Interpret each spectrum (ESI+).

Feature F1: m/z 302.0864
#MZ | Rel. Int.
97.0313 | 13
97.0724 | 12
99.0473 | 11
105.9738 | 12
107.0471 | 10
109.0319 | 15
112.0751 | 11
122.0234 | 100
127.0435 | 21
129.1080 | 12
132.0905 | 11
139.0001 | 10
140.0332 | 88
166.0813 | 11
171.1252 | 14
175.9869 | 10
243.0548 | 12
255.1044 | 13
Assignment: Composition C12H16NO8+; not identified further. Retention 1.4 min.
Chance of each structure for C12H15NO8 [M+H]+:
O=[N+]([O-])c1ccccc1OC1OC(CO)C(O)C(O)C1O (30%)
p-Nitrophenyl-alpha-galactopyranoside, O=[N+]([O-])c1ccc(OC2OC(CO)C(O)C(O)C2O)cc1 (9%)
not listed (61%)
Fragment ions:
112.0751: C6H10NO+
122.0234: C6H4NO2+
140.0332: C6H6NO3+

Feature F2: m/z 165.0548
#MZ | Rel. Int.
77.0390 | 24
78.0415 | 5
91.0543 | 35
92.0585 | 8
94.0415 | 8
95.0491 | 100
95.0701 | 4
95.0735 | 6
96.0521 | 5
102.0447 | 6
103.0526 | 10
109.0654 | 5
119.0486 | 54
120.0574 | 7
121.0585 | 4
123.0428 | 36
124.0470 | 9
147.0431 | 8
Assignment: Composition C9H9O3+; not identified further. Retention 0.6 min.
Fragment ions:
77.0390: C6H5+ loss of C3H4O3
91.0543: C7H7+ loss of C2H2O3
95.0491: C6H7O+ loss of C3H2O2
109.0654: C7H9O+ loss of C2O2
119.0486: C8H7O+ loss of CH2O2
123.0428: C7H7O2+ loss of C2H2O
147.0431: C9H7O2+ loss of H2O

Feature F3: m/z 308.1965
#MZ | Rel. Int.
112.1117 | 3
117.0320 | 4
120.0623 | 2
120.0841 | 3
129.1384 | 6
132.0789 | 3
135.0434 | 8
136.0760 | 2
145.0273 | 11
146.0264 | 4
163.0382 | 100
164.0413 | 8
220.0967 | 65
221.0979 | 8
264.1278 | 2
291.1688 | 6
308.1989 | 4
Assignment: C16H26N3O3+; most likely C16H25N3O3 as [M+H]+. No structure assigned. Retention 2.0 min.
Chance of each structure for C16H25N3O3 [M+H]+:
N-caffeoylspermidine, NCCCCNCCCNC(=O)C=Cc1ccc(O)c(O)c1 (33%)
NCCCNCCCCNC(=O)C=Cc1ccc(O)c(O)c1 (in silico) (14%)
not listed (53%)
Fragment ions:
129.1384: C7H17N2+
135.0434: C8H7O2+
145.0273: C9H5O2+
163.0382: C9H7O3+
220.0967: C12H14NO3+ loss of C4H12N2
291.1688: C16H23N2O3+ loss of NH3
308.1989: C16H26N3O3+ (precursor)

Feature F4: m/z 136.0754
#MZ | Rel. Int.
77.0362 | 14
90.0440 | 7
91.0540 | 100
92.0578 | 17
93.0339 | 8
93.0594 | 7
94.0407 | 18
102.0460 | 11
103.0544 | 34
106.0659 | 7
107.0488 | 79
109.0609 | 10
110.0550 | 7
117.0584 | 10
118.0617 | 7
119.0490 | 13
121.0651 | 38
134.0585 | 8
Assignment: Composition C8H10NO+; not identified further. May be an in-source fragment. Retention 0.6 min.
Fragment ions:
91.0540: C7H7+ loss of CH3NO
93.0339: C6H5O+ loss of C2H5N
94.0407: C6H6O+•
102.0460: C8H6+•
107.0488: C7H7O+ loss of CH3N
119.0490: C8H7O+ loss of NH3

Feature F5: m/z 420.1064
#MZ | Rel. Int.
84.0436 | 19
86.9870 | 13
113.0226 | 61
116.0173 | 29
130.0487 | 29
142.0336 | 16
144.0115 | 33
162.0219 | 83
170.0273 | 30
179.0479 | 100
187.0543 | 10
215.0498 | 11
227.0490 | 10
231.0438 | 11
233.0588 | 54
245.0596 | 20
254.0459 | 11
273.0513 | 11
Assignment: C15H22N3O9S+; most likely C15H21N3O9S as [M+H]+. No structure assigned. Retention 1.6 min.
Fragment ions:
84.0436: C4H6NO+
113.0226: C5H5O3+
130.0487: C5H8NO3+
142.0336: C2H8NO6+
144.0115: C5H6NO2S+
162.0219: C5H8NO3S+
170.0273: C7H8NO2S+
215.0498: C4H11N2O8+
227.0490: C9H11N2O3S+
231.0438: C8H11N2O4S+
233.0588: C8H13N2O4S+
245.0596: C9H13N2O4S+

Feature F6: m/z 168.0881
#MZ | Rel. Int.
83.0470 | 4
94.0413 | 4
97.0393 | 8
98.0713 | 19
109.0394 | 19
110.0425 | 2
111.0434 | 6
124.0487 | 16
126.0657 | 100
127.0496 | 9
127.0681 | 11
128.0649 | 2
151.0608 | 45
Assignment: C6H10N5O+; most likely C6H9N5O as [M+H]+. No structure assigned. Retention 1.1 min.
Fragment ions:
97.0393: C4H5N2O+ loss of C2H5N3
98.0713: C4H8N3+ loss of C2H2N2O
109.0394: C5H5N2O+ loss of CH5N3
126.0657: C5H8N3O+ loss of CH2N2
151.0608: C6H7N4O+ loss of NH3

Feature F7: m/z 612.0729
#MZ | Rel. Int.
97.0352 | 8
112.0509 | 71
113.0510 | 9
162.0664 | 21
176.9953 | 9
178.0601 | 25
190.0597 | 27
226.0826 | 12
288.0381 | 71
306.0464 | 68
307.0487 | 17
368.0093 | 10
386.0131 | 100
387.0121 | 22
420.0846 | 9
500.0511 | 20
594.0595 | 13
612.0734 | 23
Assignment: C18H24N5O15P2+; most likely C18H23N5O15P2 as [M+H]+. No structure assigned. Retention 1.7 min.
Chance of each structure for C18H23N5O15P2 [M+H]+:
Nc1ccn(C2OC3COP(=O)(O)OC4C(COP(=O)(O)OC3C2O)OC(n2ccc(=O)[nH]c2=O)C4O)c(=O)n1 (11%)
Nc1ccn(C2OC(COP(=O)(O)OC3C(CO)OC(n4ccc(=O)[nH]c4=O)C3O)C3OP(=O)(O)OC32)c(=O)n1 (in silico) (6%)
not listed (83%)
Fragment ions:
112.0509: C4H6N3O+
162.0664: C8H8N3O+
178.0601: C8H8N3O2+
306.0464: C11H8N5O6+
594.0595: C18H22N5O14P2+ loss of H2O
612.0734: C18H24N5O15P2+ (precursor)

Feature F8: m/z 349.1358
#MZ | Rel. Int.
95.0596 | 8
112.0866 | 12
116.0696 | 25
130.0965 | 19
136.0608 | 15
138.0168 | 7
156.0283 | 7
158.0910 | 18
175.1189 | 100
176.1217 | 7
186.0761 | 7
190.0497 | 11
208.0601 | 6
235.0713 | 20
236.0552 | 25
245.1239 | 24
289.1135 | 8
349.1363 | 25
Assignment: C12H21N4O8+; most likely C12H20N4O8 as [M+H]+. No structure assigned. Likely class: Carboxylic acids and derivatives. Retention 0.5 min.
Chance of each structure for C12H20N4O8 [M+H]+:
N=C(N)NCCCC(NC(=O)C(O)(CC(=O)O)CC(=O)O)C(=O)O (26%)
N2-(2-Carboxymethyl-2-hydroxysuccinoyl)arginine, COC(=O)C(O)(CC(=O)O)C(=O)NC(CCCNC(=N)N)C(=O)O (6%)
not listed (68%)
Fragment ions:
95.0596: C5H7N2+
112.0866: C5H10N3+
116.0696: C5H10NO2+
130.0965: C5H12N3O+
136.0608: C4H10NO4+
156.0283: C6H6NO4+
175.1189: C6H15N4O2+
186.0761: C8H12NO4+
190.0497: C10H8NO3+
208.0601: C10H10NO4+
235.0713: C11H11N2O4+
236.0552: C11H10NO5+
245.1239: C9H17N4O4+
289.1135: C10H17N4O6+ loss of C2H4O2
349.1363: C12H21N4O8+ (precursor)

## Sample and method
Source: Solanum tuberosum
Acquired on: maXis Impact
Sample: flesh color: White; method: C18 reversed-phase, positive polarity, maXis Impact; treatment: Steamed; material: potato tuber; strain: Atlantic
Study: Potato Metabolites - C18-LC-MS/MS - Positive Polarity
